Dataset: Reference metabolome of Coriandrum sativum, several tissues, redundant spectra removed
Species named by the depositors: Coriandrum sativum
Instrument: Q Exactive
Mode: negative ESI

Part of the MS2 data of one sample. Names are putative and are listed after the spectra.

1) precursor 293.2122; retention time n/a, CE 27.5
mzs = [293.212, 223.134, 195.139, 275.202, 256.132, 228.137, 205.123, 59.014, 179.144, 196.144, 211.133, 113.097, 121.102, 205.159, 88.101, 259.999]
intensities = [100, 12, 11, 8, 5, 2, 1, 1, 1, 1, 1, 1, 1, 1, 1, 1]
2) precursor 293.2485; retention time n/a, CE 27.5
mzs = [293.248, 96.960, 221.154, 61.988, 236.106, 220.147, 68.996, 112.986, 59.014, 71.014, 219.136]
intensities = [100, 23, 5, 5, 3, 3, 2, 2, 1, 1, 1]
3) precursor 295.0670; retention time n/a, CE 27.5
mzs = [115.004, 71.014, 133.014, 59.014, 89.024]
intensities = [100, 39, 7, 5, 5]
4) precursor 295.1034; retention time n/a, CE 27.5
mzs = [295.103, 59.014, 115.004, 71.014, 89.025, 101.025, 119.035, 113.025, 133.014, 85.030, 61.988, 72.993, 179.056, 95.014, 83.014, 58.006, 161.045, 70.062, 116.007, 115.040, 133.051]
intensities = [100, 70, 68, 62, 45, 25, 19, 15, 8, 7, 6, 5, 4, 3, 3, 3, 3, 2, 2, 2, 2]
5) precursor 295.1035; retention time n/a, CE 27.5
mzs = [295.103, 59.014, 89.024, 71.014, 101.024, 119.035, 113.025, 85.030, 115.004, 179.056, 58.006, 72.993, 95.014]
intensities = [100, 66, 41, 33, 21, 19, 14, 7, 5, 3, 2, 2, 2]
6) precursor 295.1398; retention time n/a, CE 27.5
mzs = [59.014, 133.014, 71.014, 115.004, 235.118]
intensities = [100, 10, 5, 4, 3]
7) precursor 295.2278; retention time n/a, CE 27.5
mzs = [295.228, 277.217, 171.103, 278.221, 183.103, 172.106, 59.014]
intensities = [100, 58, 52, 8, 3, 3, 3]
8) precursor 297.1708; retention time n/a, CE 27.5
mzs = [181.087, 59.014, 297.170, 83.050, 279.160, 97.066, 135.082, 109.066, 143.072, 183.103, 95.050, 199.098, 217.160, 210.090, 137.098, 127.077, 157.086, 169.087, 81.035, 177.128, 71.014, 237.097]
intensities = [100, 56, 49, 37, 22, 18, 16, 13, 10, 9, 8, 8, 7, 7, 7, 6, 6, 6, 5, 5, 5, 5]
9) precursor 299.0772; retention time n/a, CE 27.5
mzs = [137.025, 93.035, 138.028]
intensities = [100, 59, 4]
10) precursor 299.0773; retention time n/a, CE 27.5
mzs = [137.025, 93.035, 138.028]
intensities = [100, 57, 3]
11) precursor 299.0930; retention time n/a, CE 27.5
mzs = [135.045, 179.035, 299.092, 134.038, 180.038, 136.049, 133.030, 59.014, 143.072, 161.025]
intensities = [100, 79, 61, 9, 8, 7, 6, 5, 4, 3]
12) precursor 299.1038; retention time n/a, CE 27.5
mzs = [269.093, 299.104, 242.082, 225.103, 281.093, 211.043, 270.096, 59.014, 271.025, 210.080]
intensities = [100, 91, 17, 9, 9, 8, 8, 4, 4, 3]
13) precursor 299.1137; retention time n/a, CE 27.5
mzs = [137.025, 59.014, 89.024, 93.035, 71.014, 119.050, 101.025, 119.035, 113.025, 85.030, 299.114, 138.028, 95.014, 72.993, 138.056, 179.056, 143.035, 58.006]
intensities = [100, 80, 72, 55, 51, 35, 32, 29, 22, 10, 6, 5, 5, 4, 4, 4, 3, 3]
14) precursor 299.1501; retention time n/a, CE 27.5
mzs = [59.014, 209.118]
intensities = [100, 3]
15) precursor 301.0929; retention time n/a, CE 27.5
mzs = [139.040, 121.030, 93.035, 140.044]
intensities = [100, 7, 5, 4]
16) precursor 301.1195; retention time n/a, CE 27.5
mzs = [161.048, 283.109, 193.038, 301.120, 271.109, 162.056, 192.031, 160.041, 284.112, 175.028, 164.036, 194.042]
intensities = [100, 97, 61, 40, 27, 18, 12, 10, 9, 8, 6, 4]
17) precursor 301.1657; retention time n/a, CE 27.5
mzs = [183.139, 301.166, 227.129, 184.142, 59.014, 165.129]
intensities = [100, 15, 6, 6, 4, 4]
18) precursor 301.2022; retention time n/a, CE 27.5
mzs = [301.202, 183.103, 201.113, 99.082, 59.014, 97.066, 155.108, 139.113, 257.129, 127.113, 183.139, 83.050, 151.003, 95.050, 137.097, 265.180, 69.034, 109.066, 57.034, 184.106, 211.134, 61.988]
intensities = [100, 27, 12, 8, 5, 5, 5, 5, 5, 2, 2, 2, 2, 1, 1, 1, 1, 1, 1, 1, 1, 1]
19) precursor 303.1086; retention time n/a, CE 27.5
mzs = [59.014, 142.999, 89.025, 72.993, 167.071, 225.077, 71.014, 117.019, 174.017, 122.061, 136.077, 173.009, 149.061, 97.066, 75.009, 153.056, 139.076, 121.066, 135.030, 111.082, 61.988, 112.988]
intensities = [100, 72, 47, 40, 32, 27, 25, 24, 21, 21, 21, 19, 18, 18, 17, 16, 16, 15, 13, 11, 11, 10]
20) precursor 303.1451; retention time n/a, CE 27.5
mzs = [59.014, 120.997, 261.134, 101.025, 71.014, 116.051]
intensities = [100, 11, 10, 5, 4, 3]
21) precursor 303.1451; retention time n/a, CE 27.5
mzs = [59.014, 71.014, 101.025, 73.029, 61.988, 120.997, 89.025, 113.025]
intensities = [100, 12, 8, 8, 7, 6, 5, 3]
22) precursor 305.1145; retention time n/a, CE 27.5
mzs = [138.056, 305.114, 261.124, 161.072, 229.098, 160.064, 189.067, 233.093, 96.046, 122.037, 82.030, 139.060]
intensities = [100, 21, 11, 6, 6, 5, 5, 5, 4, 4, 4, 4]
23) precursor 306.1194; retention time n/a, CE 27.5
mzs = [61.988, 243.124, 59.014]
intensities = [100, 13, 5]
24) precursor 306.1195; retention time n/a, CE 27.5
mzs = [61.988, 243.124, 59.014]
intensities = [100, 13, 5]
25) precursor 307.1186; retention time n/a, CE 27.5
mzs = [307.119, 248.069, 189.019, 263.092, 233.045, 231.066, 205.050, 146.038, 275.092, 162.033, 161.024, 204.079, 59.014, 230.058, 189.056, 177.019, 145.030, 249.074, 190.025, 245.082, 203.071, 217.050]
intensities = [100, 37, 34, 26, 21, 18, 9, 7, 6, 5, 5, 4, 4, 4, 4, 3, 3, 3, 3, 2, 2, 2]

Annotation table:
1 (293.2122): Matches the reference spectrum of FA 18:3;O: C18H30O3, ion [M-H]-. Belongs to fatty acid.
Fragment ions: 59.014 = C2H3O2- | 179.144 = C12H19O- loss of C6H10O2 | 195.139 = C12H19O2- loss of C6H10O | 223.134 = C13H19O3- loss of C5H10 | 275.202 = C18H27O2- loss of H2O | 293.212 = precursor
2 (293.2485): Unknown.
3 (295.0670): The ion is C10H15O10-.
Fragment ions: 59.014 = C2H3O2- | 71.014 = C3H3O2- | 89.024 = C3H5O3- | 115.004 = C4H3O4- loss of C6H12O6 | 133.014 = C4H5O5- loss of C6H10O5
4 (295.1034): Ion C11H19O9-, likely [M-H]- of C11H20O9; structure open.
Fragment ions: 59.014 = C2H3O2- | 71.014 = C3H3O2- | 72.993 = C2HO3- | 83.014 = C4H3O2- | 85.030 = C4H5O2- | 89.025 = C3H5O3- | 95.014 = C5H3O2- | 101.025 = C4H5O3- loss of C7H14O6 | 113.025 = C5H5O3- loss of C6H14O6 | 115.004 = C4H3O4- loss of C7H16O5 | 119.035 = C4H7O4- loss of C7H12O5 | 133.014 = C4H5O5- loss of C7H14O4 | 161.045 = C6H9O5- loss of C5H10O4 | 179.056 = C6H11O6- loss of C5H8O3 | 295.103 = precursor
5 (295.1035): Ion C11H19O9-, likely [M-H]- of C11H20O9; structure open.
Fragment ions: 59.014 = C2H3O2- | 71.014 = C3H3O2- | 85.030 = C4H5O2- | 89.024 = C3H5O3- | 101.024 = C4H5O3- loss of C7H14O6 | 113.025 = C5H5O3- loss of C6H14O6 | 115.004 = C4H3O4- loss of C7H16O5 | 119.035 = C4H7O4- loss of C7H12O5 | 295.103 = precursor
6 (295.1398): The ion is C12H23O8-.
Fragment ions: 59.014 = C2H3O2- | 71.014 = C3H3O2- | 115.004 = C4H3O4- loss of C8H20O4 | 133.014 = C4H5O5- loss of C8H18O3
7 (295.2278): FA 18:2;O, C18H32O3, [M-H]- (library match). (fatty acid).
Fragment ions: 59.014 = C2H3O2- | 171.103 = C9H15O3- loss of C9H16 | 277.217 = C18H29O2- loss of H2O | 295.228 = precursor
8 (297.1708): Ion C16H25O5-, likely [M-H]- of C16H26O5; structure open.
Fragment ions: 59.014 = C2H3O2- | 71.014 = C3H3O2- | 81.035 = C5H5O- | 83.050 = C5H7O- | 95.050 = C6H7O- | 97.066 = C6H9O- | 109.066 = C7H9O- loss of C9H16O4 | 127.077 = C7H11O2- loss of C9H14O3 | 135.082 = C9H11O- loss of C7H14O4 | 137.098 = C9H13O- loss of C7H12O4 | 143.072 = C7H11O3- loss of C9H14O2 | 157.086 = C8H13O3- loss of C8H12O2 | 169.087 = C9H13O3- loss of C7H12O2 | 177.128 = C12H17O- loss of C4H8O4 | 181.087 = C10H13O3- loss of C6H12O2 | 183.103 = C10H15O3- loss of C6H10O2 | 199.098 = C10H15O4- loss of C6H10O | 217.160 = C15H21O- loss of CH4O4 | 279.160 = C16H23O4- loss of H2O | 297.170 = precursor
9 (299.0772): Ion C13H15O8-, likely [M-H]- of C13H16O8; structure open. Class: Organooxygen compounds.
Fragment ions: 93.035 = C6H5O- | 137.025 = C7H5O3- loss of C6H10O5
Ranked candidates for C13H16O8 [M-H]-: 0.15 Benzoic acid + 1O, O-Hex, O=C(O)c1ccc(OC2OC(CO)C(O)C(O)C2O)cc1 | 0.85 not listed
10 (299.0773): Ion C13H15O8-, likely [M-H]- of C13H16O8; structure open. Class: Organooxygen compounds.
Fragment ions: 93.035 = C6H5O- | 137.025 = C7H5O3- loss of C6H10O5
Ranked candidates for C13H16O8 [M-H]-: 0.15 Benzoic acid + 1O, O-Hex, O=C(O)c1ccc(OC2OC(CO)C(O)C(O)C2O)cc1 | 0.85 not listed
11 (299.0930): Ion C17H15O5-, likely [M-H]- of C17H16O5; structure open. Class: Cinnamic acids and derivatives.
Fragment ions: 59.014 = C2H3O2- | 133.030 = C8H5O2- loss of C9H10O3 | 135.045 = C8H7O2- loss of C9H8O3 | 179.035 = C9H7O4- loss of C8H8O | 299.092 = precursor
Ranked candidates for C17H16O5 [M-H]-: 0.08 O=C(C=Cc1ccc(O)c(O)c1)OCCc1ccc(O)cc1 | 0.06 O=C(C=Cc1ccc(O)c(O)c1)OCCc1ccccc1O | 0.86 not listed
12 (299.1038): Ion C16H15N2O4-, likely [M-H]- of C16H16N2O4; structure open.
Fragment ions: 59.014 = C2H3O2- | 225.103 = C14H13N2O- loss of C2H2O3 | 242.082 = C14H12NO3- loss of C2H3NO | 269.093 = C15H13N2O3- loss of CH2O | 281.093 = C16H13N2O3- loss of H2O | 299.104 = precursor
13 (299.1137): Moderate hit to Salidroside, OC1C(CO)OC(OCCc2ccc(O)cc2)C(O)C1O; C14H20O7 as [M-H]-. The formula is firmer than the structure.
Fragment ions: 59.014 = C2H3O2- | 71.014 = C3H3O2- | 72.993 = C2HO3- | 85.030 = C4H5O2- | 89.024 = C3H5O3- | 95.014 = C5H3O2- | 101.025 = C4H5O3- loss of C10H14O4 | 113.025 = C5H5O3- loss of C9H14O4 | 119.035 = C4H7O4- loss of C10H12O3 | 119.050 = C8H7O- loss of C6H12O6 | 137.025 = C7H5O3- loss of C7H14O4 | 299.114 = precursor
14 (299.1501): Ion C15H23O6-, likely [M-H]- of C15H24O6; structure open.
Fragment ions: 59.014 = C2H3O2-
15 (301.0929): Ion C13H17O8-, likely [M-H]- of C13H18O8; structure open. Class: Organooxygen compounds.
Fragment ions: 93.035 = C6H5O- | 121.030 = C7H5O2- loss of C6H12O6 | 139.040 = C7H7O3- loss of C6H10O5
Ranked candidates for C13H18O8 [M-H]-: 0.07 Calleryanin, OCc1ccc(OC2OC(CO)C(O)C(O)C2O)c(O)c1 | 0.03 OCc1ccc(O)c(OC2OC(CO)C(O)C(O)C2O)c1 (in silico) | 0.90 not listed
16 (301.1195): Best ion formula, uncertain: C16H17N2O4-.
Fragment ions: 160.041 = C9H6NO2- loss of C7H11NO2 | 161.048 = C9H7NO2-• | 162.056 = C9H8NO2- loss of C7H9NO2 | 164.036 = C8H6NO3- loss of C8H11NO | 192.031 = C9H6NO4- loss of C7H11N | 193.038 = C9H7NO4-• | 271.109 = C15H15N2O3- loss of CH2O | 283.109 = C16H15N2O3- loss of H2O | 301.120 = precursor
Ranked candidates for C16H18N2O4 [M-H]-: 0.16 Cc1ncc(CO)c(C2NCCc3cc(O)c(O)cc32)c1O | 0.84 not listed
17 (301.1657): Ion C15H25O6-, likely [M-H]- of C15H26O6; structure open.
Fragment ions: 183.139 = C11H19O2- loss of C4H6O4 | 227.129 = C12H19O4- loss of C3H6O2 | 301.166 = precursor
18 (301.2022): The ion is C16H29O5-. Class: Fatty Acyls.
Fragment ions: 57.034 = C3H5O- | 59.014 = C2H3O2- | 69.034 = C4H5O- | 83.050 = C5H7O- | 95.050 = C6H7O- | 97.066 = C6H9O- | 99.082 = C6H11O- | 109.066 = C7H9O- loss of C9H20O4 | 127.113 = C8H15O- loss of C8H14O4 | 137.097 = C9H13O- loss of C7H16O4 | 139.113 = C9H15O- loss of C7H14O4 | 155.108 = C9H15O2- loss of C7H14O3 | 183.103 = C10H15O3- loss of C6H14O2 | 183.139 = C11H19O2- loss of C5H10O3 | 201.113 = C10H17O4- loss of C6H12O | 211.134 = C12H19O3- loss of C4H10O2 | 301.202 = precursor
19 (303.1086): The ion is C13H19O8-.
Fragment ions: 59.014 = C2H3O2- | 71.014 = C3H3O2- | 72.993 = C2HO3- | 75.009 = C2H3O3- | 89.025 = C3H5O3- | 97.066 = C6H9O- | 111.082 = C7H11O- loss of C6H8O7 | 112.988 = C4HO4- loss of C9H18O4 | 117.019 = C4H5O4- loss of C9H14O4 | 121.066 = C8H9O- loss of C5H10O7 | 135.030 = C4H7O5- loss of C9H12O3 | 139.076 = C8H11O2- loss of C5H8O6 | 142.999 = C5H3O5- loss of C8H16O3 | 149.061 = C9H9O2- loss of C4H10O6 | 153.056 = C8H9O3- loss of C5H10O5 | 167.071 = C9H11O3- loss of C4H8O5 | 173.009 = C6H5O6- loss of C7H14O2 | 174.017 = C6H6O6-• | 225.077 = C11H13O5- loss of C2H6O3
20 (303.1451): Ion C14H23O7-, likely [M-H]- of C14H24O7; structure open. Class: Fatty Acyls.
Fragment ions: 59.014 = C2H3O2- | 71.014 = C3H3O2- | 101.025 = C4H5O3- | 261.134 = C12H21O6- loss of C2H2O
Ranked candidates for C14H24O7 [M-H]-: 0.15 CCC=CCCOC1OC(COC(C)=O)C(O)C(O)C1O (in silico) | 0.85 not listed
21 (303.1451): Ion C14H23O7-, likely [M-H]- of C14H24O7; structure open. Class: Fatty Acyls.
Fragment ions: 59.014 = C2H3O2- | 71.014 = C3H3O2- | 73.029 = C3H5O2- | 89.025 = C3H5O3- | 101.025 = C4H5O3-
Ranked candidates for C14H24O7 [M-H]-: 0.15 CCC=CCCOC1OC(COC(C)=O)C(O)C(O)C1O (in silico) | 0.85 not listed
22 (305.1145): Ion C15H17N2O5-, likely [M-H]- of C15H18N2O5; structure open.
Fragment ions: 96.046 = C5H6NO- | 138.056 = C7H8NO2- loss of C8H9NO3 | 161.072 = C9H9N2O- loss of C6H8O4 | 189.067 = C10H9N2O2- loss of C5H8O3 | 229.098 = C13H13N2O2- loss of C2H4O3 | 233.093 = C12H13N2O3- loss of C3H4O2 | 261.124 = C14H17N2O3- loss of CO2 | 305.114 = precursor
23 (306.1194): The ion is C12H20NO8-.
Fragment ions: 59.014 = C2H3O2-
24 (306.1195): The ion is C12H20NO8-.
Fragment ions: 59.014 = C2H3O2-
25 (307.1186): Ion C16H19O6-, likely [M-H]- of C16H20O6; structure open.
Fragment ions: 59.014 = C2H3O2- | 145.030 = C9H5O2- loss of C7H14O4 | 146.038 = C9H6O2-• | 161.024 = C9H5O3- loss of C7H14O3 | 162.033 = C9H6O3-• | 177.019 = C9H5O4- loss of C7H14O2 | 189.056 = C11H9O3- loss of C5H10O3 | 203.071 = C12H11O3- loss of C4H8O3 | 204.079 = C12H12O3-• | 205.050 = C11H9O4- loss of C5H10O2 | 217.050 = C12H9O4- loss of C4H10O2 | 231.066 = C13H11O4- loss of C3H8O2 | 233.045 = C12H9O5- loss of C4H10O | 245.082 = C14H13O4- loss of C2H6O2 | 248.069 = C13H12O5-• | 263.092 = C14H15O5- loss of C2H4O | 307.119 = precursor
